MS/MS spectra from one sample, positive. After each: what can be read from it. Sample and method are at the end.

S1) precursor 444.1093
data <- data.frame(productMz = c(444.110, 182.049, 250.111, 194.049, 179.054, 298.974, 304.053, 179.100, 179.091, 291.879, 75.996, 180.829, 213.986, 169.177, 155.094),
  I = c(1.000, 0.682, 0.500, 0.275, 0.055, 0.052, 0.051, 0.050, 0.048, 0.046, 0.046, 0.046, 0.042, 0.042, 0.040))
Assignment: No confident match or formula. RT 10.0 min.

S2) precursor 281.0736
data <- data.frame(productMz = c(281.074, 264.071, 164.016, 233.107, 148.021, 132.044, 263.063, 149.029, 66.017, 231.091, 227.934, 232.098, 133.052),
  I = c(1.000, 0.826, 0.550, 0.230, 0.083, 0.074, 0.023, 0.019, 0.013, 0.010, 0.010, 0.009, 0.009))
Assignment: C16H13N2OS+; most likely C16H12N2OS as [M+H]+. No structure assigned. RT 10.0 min.
Possible structures for C16H12N2OS [M+H]+ (probability): 3-(1H-indol-3-ylsulfinyl)-1H-indole, O=S(c1c[nH]c2ccccc12)c1c[nH]c2ccccc12 0.34; 2-(1H-indol-2-ylsulfinyl)-1H-indole, O=S(c1cc2ccccc2[nH]1)c1cc2ccccc2[nH]1 0.10; other 0.56
Annotated peaks: 132.044 C8H6NO+; 148.021 C8H6NS+; 164.016 C8H6NOS+; 233.107 C16H13N2+; 264.071 C16H12N2S+•; 281.074 C16H13N2OS+ (precursor)

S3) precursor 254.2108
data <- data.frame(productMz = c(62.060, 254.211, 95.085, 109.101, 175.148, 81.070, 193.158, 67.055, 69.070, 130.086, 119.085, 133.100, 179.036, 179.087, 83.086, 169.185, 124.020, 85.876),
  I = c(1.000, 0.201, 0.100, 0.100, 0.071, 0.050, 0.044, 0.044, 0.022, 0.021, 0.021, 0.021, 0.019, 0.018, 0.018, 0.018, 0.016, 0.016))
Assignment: [M+H]+ of NAE 13:2, C15H27NO2 (rule-based lipid annotation). Double-bond position and branching are not determined. RT 10.0 min.
Annotated peaks: 62.060 C2H8NO+; 67.055 C5H7+; 81.070 C6H9+; 95.085 C7H11+; 109.101 C8H13+; 175.148 C13H19+; 193.158 C13H21O+; 254.211 C15H28NO2+ (precursor)

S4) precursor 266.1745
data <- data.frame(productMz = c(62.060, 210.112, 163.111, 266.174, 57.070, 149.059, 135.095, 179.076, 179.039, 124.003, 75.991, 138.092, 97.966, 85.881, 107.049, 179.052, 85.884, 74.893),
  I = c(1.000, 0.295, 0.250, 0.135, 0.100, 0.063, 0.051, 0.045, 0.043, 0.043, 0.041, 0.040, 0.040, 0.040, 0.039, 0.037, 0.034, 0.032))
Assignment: C15H24NO3+; most likely C15H23NO3 as [M+H]+. No structure assigned. RT 10.0 min.
Possible structures for C15H23NO3 [M+H]+ (probability): CC(C)(C)c1cc(CCC(=O)NCCO)ccc1O (in silico) 0.09; CC(C)(C)c1cccc(CCC(=O)NCCO)c1O 0.04; other 0.87
Annotated peaks: 57.070 C4H9+; 62.060 C2H8NO+; 138.092 C8H12NO+; 149.059 C9H9O2+; 163.111 C11H15O+; 210.112 C11H16NO3+; 266.174 C15H24NO3+ (precursor)

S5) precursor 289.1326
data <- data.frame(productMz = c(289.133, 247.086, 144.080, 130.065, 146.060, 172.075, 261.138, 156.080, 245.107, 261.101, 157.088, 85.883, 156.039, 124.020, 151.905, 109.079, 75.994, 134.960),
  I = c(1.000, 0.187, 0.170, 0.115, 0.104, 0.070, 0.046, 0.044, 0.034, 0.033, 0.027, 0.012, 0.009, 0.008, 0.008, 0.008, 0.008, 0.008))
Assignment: C19H17N2O+; most likely C19H16N2O as [M+H]+. No structure assigned. RT 10.1 min.
Possible structures for C19H16N2O [M+H]+ (probability): O=C1Nc2ccccc2C12CCCc1c2[nH]c2ccccc12 (in silico) 0.09; 3-(1H-indol-3-yl)-3-prop-2-enyl-1H-indol-2-one, C=CCC1(c2c[nH]c3ccccc23)C(=O)Nc2ccccc21 0.08; other 0.83
Annotated peaks: 130.065 C9H8N+; 144.080 C10H10N+; 146.060 C9H8NO+; 156.080 C11H10N+; 157.088 C11H11N+•; 172.075 C11H10NO+; 245.107 C17H13N2+; 247.086 C16H11N2O+; 261.101 C17H13N2O+; 261.138 C18H17N2+; 289.133 C19H17N2O+ (precursor)

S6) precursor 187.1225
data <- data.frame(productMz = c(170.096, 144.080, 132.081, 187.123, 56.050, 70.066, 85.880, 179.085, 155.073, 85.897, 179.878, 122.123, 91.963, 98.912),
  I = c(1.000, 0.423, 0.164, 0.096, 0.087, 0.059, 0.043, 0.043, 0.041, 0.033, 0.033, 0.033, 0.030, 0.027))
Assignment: C12H15N2+; most likely C12H14N2 as [M+H]+. No structure assigned. RT 10.1 min.
Annotated peaks: 56.050 C3H6N+; 70.066 C4H8N+; 132.081 C9H10N+; 144.080 C10H10N+; 170.096 C12H12N+; 187.123 C12H15N2+ (precursor)

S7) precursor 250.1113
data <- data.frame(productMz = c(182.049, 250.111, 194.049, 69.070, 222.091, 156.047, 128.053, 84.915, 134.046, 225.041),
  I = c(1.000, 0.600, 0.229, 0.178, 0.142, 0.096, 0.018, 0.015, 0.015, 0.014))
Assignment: Composition C11H16N5S+; not identified further. RT 10.1 min.
Annotated peaks: 69.070 C5H9+; 182.049 C6H8N5S+; 194.049 C7H8N5S+; 250.111 C11H16N5S+ (precursor)

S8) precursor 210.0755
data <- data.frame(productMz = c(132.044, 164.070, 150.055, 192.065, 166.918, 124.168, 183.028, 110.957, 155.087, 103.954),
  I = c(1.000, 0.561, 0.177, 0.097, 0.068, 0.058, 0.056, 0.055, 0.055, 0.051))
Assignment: C10H12NO4+; most likely C10H11NO4 as [M+H]+. No structure assigned. RT 10.2 min.
Possible structures for C10H11NO4 [M+H]+ (probability): 2-[(2-carboxyethyl)amino]benzoic acid, O=C(O)CCNc1ccccc1C(=O)O 0.08; [CH-]=[NH+]C1=CC2OC2(C=CC(=O)OC)C1O (in silico) 0.05; other 0.87
Annotated peaks: 132.044 C8H6NO+; 150.055 C8H8NO2+; 164.070 C9H10NO2+; 192.065 C10H10NO3+

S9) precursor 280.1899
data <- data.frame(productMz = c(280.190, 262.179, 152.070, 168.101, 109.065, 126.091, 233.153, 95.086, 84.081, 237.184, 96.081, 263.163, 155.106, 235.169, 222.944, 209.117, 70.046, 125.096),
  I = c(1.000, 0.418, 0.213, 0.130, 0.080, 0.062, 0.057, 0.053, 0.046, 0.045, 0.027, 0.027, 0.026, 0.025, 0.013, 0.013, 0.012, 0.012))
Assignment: C16H26NO3+; most likely C16H25NO3 as [M+H]+. No structure assigned. RT 10.2 min.
Annotated peaks: 84.081 C5H10N+; 95.086 C7H11+; 96.081 C6H10N+; 109.065 C7H9O+; 126.091 C7H12NO+; 152.070 C8H10NO2+; 155.106 C9H15O2+; 168.101 C9H14NO2+; 233.153 C15H21O2+; 235.169 C15H23O2+; 237.184 C15H25O2+; 262.179 C16H24NO2+; 263.163 C16H23O3+; 280.190 C16H26NO3+ (precursor)

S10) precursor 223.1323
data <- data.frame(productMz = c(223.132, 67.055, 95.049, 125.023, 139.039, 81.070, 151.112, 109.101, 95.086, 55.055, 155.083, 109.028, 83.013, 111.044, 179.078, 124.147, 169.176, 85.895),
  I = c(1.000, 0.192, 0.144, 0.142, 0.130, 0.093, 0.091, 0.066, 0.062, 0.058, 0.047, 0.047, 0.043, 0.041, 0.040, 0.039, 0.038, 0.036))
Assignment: Composition C13H19O3+; not identified further. RT 10.2 min.
Annotated peaks: 55.055 C4H7+; 67.055 C5H7+; 81.070 C6H9+; 83.013 C4H3O2+; 95.049 C6H7O+; 95.086 C7H11+; 109.028 C6H5O2+; 109.101 C8H13+; 111.044 C6H7O2+; 125.023 C6H5O3+; 139.039 C7H7O3+; 151.112 C10H15O+; 223.132 C13H19O3+ (precursor)

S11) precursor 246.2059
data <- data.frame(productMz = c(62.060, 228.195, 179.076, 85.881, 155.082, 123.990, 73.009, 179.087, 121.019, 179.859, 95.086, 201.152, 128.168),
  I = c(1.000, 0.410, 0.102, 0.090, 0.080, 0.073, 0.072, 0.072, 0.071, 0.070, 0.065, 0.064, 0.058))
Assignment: C13H28NO3+; most likely C13H27NO3 as [M+H]+. No structure assigned. RT 10.3 min.
Possible structures for C13H27NO3 [M+H]+ (probability): CCCCCCCCC(O)CC(=O)NCCO (in silico) 0.09; CC(O)CCCCCCCCC(=O)NCCO (in silico) 0.08; other 0.83
Annotated peaks: 62.060 C2H8NO+; 95.086 C7H11+; 228.195 C13H26NO2+

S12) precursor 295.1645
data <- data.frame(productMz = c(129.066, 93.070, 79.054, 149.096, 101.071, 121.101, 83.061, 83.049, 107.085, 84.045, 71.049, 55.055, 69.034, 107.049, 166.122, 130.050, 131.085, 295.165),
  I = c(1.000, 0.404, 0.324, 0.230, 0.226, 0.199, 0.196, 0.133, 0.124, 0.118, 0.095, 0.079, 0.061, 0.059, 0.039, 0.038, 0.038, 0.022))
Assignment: C15H23N2O4+; most likely C15H22N2O4 as [M+H]+. No structure assigned. RT 10.3 min.
Annotated peaks: 55.055 C4H7+; 69.034 C4H5O+; 71.049 C4H7O+; 79.054 C6H7+; 83.049 C5H7O+; 83.061 C4H7N2+; 84.045 C4H6NO+; 93.070 C7H9+; 101.071 C4H9N2O+; 107.049 C7H7O+; 107.085 C8H11+; 121.101 C9H13+; 129.066 C5H9N2O2+; 149.096 C10H13O+; 295.165 C15H23N2O4+ (precursor)

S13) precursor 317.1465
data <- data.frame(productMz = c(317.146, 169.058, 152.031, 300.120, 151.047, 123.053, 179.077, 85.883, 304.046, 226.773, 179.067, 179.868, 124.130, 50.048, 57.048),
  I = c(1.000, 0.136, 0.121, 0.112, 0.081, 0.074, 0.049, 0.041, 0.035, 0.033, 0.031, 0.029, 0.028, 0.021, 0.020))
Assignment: C15H22N2NaO4+; most likely C15H22N2O4 as [M+Na]+. No structure assigned. Class: Carboxylic acids and derivatives. RT 10.3 min.
Annotated peaks: 123.053 C4H8N2NaO+; 151.047 C5H8N2NaO2+; 152.031 C5H7NNaO3+; 169.058 C5H10N2NaO3+; 179.067 C8H12NaO3+; 300.120 C15H19NNaO4+; 317.146 C15H22N2NaO4+ (precursor)

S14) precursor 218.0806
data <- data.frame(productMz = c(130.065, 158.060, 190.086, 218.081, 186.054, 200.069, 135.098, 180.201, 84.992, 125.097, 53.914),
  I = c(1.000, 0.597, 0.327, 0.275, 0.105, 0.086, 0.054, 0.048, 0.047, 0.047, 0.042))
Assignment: C12H12NO3+; most likely C12H11NO3 as [M+H]+. No structure assigned. Class: Indoles and derivatives. RT 10.5 min.
Possible structures for C12H11NO3 [M+H]+ (probability): methyl 3-(1H-indol-3-yl)-2-oxopropanoate, COC(=O)C(=O)Cc1c[nH]c2ccccc12 0.45; methyl (E)-3-hydroxy-2-(1H-indol-3-yl)prop-2-enoate, COC(=O)C(=CO)c1c[nH]c2ccccc12 0.10; methyl 2-(2-formyl-1H-indol-3-yl)acetate, COC(=O)Cc1c(C=O)[nH]c2ccccc12 0.04; other 0.41
Annotated peaks: 84.992 C3HO3+; 130.065 C9H8N+; 158.060 C10H8NO+; 186.054 C11H8NO2+; 190.086 C11H12NO2+; 200.069 C12H10NO2+; 218.081 C12H12NO3+ (precursor)

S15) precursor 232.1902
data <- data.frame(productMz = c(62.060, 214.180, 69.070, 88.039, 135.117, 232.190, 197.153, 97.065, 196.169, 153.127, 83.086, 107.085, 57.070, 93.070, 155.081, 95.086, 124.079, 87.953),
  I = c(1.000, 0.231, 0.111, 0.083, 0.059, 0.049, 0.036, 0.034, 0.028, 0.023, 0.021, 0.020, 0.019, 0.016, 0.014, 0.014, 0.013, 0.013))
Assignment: C12H26NO3+; most likely C12H25NO3 as [M+H]+. No structure assigned. RT 10.5 min.
Possible structures for C12H25NO3 [M+H]+ (probability): CCCCCCCC(O)CC(=O)NCCO (in silico) 0.17; other 0.83
Annotated peaks: 62.060 C2H8NO+; 69.070 C5H9+; 88.039 C3H6NO2+; 135.117 C10H15+; 214.180 C12H24NO2+; 232.190 C12H26NO3+ (precursor)

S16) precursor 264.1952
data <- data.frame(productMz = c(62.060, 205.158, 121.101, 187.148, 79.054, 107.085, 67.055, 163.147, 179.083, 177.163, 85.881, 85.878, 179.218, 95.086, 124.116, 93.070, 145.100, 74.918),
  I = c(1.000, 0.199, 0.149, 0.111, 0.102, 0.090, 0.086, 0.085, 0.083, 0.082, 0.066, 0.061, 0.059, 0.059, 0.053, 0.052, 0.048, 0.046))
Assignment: Lipid: NAE 14:4 (C16H25NO2, [M+H]+). RT 10.5 min.
Annotated peaks: 62.060 C2H8NO+; 67.055 C5H7+; 79.054 C6H7+; 93.070 C7H9+; 95.086 C7H11+; 107.085 C8H11+; 121.101 C9H13+; 145.100 C11H13+; 163.147 C12H19+; 177.163 C13H21+; 187.148 C14H19+; 205.158 C14H21O+

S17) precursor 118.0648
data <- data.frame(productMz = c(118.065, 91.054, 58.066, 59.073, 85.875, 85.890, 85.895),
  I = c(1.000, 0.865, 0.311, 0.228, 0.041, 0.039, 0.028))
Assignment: Composition C8H8N+; not identified further. RT 10.6 min.
Annotated peaks: 91.054 C7H7+; 118.065 C8H8N+ (precursor)

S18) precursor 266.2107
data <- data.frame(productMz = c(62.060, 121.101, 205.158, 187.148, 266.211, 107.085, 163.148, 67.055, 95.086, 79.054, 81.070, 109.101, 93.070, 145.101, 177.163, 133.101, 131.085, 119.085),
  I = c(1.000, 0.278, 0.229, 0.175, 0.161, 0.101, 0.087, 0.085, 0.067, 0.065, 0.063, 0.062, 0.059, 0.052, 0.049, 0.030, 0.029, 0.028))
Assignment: Lipid: NAE 14:3 (C16H27NO2, [M+H]+). The chain is known only by its carbons and double bonds. RT 10.6 min.
Annotated peaks: 62.060 C2H8NO+; 67.055 C5H7+; 79.054 C6H7+; 81.070 C6H9+; 93.070 C7H9+; 95.086 C7H11+; 107.085 C8H11+; 109.101 C8H13+; 121.101 C9H13+; 145.101 C11H13+; 163.148 C12H19+; 177.163 C13H21+; 187.148 C14H19+; 205.158 C14H21O+; 266.211 C16H28NO2+ (precursor)

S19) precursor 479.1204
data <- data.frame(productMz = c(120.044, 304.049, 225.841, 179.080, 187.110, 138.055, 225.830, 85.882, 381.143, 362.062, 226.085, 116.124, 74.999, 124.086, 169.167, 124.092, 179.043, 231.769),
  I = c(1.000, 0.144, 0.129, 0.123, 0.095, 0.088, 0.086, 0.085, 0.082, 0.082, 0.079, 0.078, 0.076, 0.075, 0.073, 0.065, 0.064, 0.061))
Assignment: Not annotated. RT 10.6 min.

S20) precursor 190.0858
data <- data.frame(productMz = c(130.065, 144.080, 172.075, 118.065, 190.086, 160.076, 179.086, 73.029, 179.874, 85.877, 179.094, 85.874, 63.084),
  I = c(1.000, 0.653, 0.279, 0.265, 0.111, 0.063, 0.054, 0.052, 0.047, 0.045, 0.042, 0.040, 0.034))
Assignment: Composition C11H12NO2+; not identified further. Possibly formed in the source. RT 10.6 min.
Annotated peaks: 73.029 C3H5O2+; 118.065 C8H8N+; 130.065 C9H8N+; 144.080 C10H10N+; 160.076 C10H10NO+; 172.075 C11H10NO+; 190.086 C11H12NO2+ (precursor)

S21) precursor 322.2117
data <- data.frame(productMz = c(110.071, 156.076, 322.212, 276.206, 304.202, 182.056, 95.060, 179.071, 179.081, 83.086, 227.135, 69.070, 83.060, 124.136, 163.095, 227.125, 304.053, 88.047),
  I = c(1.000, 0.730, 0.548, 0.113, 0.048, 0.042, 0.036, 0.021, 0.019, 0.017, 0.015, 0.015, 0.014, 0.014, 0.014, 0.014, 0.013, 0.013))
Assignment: C17H28N3O3+; most likely C17H27N3O3 as [M+H]+. No structure assigned. RT 10.6 min.
Annotated peaks: 110.071 C5H8N3+; 156.076 C6H10N3O2+; 182.056 C7H8N3O3+; 276.206 C16H26N3O+; 304.202 C17H26N3O2+; 322.212 C17H28N3O3+ (precursor)

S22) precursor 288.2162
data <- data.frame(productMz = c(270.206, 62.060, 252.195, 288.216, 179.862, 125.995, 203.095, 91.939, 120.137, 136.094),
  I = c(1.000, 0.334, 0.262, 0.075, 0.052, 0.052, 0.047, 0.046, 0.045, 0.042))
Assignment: Composition C15H30NO4+; not identified further. RT 10.6 min.
Annotated peaks: 62.060 C2H8NO+; 252.195 C15H26NO2+; 270.206 C15H28NO3+; 288.216 C15H30NO4+ (precursor)

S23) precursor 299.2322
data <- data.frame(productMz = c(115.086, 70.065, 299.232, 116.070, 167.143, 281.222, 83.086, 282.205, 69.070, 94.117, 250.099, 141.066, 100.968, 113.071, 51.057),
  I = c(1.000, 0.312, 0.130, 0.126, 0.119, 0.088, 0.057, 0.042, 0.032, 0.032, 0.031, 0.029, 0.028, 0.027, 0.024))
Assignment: Level 3: related to the [M+H]+ ion of 3-hydroxyundecanoyl proline, CCCCCCCCC(O)CC(=O)N1CCCC1C(=O)O, with +HN -O (-0.9840 Da). (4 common, 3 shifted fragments) Likely C16H30N2O3, observed as [M+H]+. Probably O replaced by NH (such as acid to amide); the site is not known. Treat the relationship as a lead only. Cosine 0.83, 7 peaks. RT 10.7 min.
Annotated peaks: 69.070 C5H9+; 70.065 C4H8N+; 83.086 C6H11+; 113.071 C5H9N2O+; 115.086 C5H11N2O+; 116.070 C5H10NO2+; 167.143 C11H19O+; 281.222 C16H29N2O2+; 282.205 C16H28NO3+; 299.232 C16H31N2O3+ (precursor)

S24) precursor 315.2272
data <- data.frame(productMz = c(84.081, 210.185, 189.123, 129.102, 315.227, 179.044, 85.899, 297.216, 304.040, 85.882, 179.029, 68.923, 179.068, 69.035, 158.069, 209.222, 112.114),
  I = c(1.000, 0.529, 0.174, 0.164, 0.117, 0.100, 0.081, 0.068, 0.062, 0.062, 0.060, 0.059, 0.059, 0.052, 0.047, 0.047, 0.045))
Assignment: C16H31N2O4+; most likely C16H30N2O4 as [M+H]+. No structure assigned. RT 10.7 min.
Possible structures for C16H30N2O4 [M+H]+ (probability): CCCCCCCC(=O)NCCCCC(NC(C)=O)C(=O)O (in silico) 0.17; other 0.83
Annotated peaks: 84.081 C5H10N+; 129.102 C6H13N2O+; 189.123 C8H17N2O3+; 210.185 C13H24NO+; 297.216 C16H29N2O3+; 315.227 C16H31N2O4+ (precursor)

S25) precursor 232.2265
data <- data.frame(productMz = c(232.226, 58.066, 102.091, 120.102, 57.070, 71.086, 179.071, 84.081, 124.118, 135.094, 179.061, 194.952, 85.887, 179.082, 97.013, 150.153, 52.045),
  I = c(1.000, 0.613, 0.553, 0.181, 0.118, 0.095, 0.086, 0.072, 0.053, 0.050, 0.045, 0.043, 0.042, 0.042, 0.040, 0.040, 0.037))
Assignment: Composition C13H30NO2+; not identified further. RT 10.7 min.
Possible structures for C13H29NO2 [M+H]+ (probability): 2-[3-(2-ethylhexoxy)propylamino]ethanol, CCCCC(CC)COCCCNCCO 0.12; other 0.88
Annotated peaks: 57.070 C4H9+; 58.066 C3H8N+; 71.086 C5H11+; 84.081 C5H10N+; 102.091 C5H12NO+; 120.102 C5H14NO2+; 232.226 C13H30NO2+ (precursor)

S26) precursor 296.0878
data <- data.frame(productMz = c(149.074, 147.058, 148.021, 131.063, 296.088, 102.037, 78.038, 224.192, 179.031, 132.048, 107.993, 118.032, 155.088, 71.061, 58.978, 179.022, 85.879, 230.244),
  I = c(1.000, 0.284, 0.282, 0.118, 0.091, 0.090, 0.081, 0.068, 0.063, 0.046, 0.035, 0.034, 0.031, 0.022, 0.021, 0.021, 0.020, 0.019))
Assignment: C13H18N3OS2+; most likely C13H17N3OS2 as [M+H]+. No structure assigned. RT 10.7 min.
Annotated peaks: 78.038 C2H8NS+; 102.037 C4H8NS+; 131.063 C5H11N2S+; 132.048 C5H10NOS+; 147.058 C5H11N2OS+; 148.021 C8H6NS+; 149.074 C5H13N2OS+; 179.031 C5H11N2OS2+; 296.088 C13H18N3OS2+ (precursor)

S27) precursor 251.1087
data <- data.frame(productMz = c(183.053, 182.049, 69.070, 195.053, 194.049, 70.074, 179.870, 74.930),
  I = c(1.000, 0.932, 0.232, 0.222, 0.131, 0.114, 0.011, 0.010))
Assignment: No annotation. RT 10.8 min.

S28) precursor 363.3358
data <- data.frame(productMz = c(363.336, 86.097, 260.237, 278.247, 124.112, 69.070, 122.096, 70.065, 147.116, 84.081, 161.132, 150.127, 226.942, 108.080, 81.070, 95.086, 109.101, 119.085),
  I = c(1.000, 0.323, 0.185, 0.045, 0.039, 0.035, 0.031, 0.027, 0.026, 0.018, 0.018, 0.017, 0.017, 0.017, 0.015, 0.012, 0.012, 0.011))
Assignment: Composition C23H43N2O+; not identified further. RT 10.8 min.
Annotated peaks: 69.070 C5H9+; 70.065 C4H8N+; 81.070 C6H9+; 84.081 C5H10N+; 86.097 C5H12N+; 108.080 C7H10N+; 122.096 C8H12N+; 124.112 C8H14N+; 147.116 C11H15+; 150.127 C10H16N+; 161.132 C12H17+; 260.237 C18H30N+; 278.247 C18H32NO+; 363.336 C23H43N2O+ (precursor)

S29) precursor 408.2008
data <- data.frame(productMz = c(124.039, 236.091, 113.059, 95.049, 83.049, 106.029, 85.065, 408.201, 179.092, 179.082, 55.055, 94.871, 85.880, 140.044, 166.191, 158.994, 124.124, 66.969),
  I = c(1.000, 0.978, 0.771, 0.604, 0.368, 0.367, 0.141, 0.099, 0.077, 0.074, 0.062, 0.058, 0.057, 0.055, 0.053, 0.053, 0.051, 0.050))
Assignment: Ion formula probably C21H30NO7+. RT 10.9 min.
Annotated peaks: 55.055 C4H7+; 83.049 C5H7O+; 85.065 C5H9O+; 95.049 C6H7O+; 106.029 C6H4NO+; 113.059 C6H9O2+; 124.039 C6H6NO2+; 179.092 C7H15O5+; 236.091 C12H14NO4+; 408.201 C21H30NO7+ (precursor)

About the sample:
Sample metadata: method: positive ionization, MS/MS, C18 HPLC-HRMS; run type: pooled QC
Data set: Comparative metabolomics with Metaboseek reveals functions of peroxisomal alpha-oxidation in C. elegans
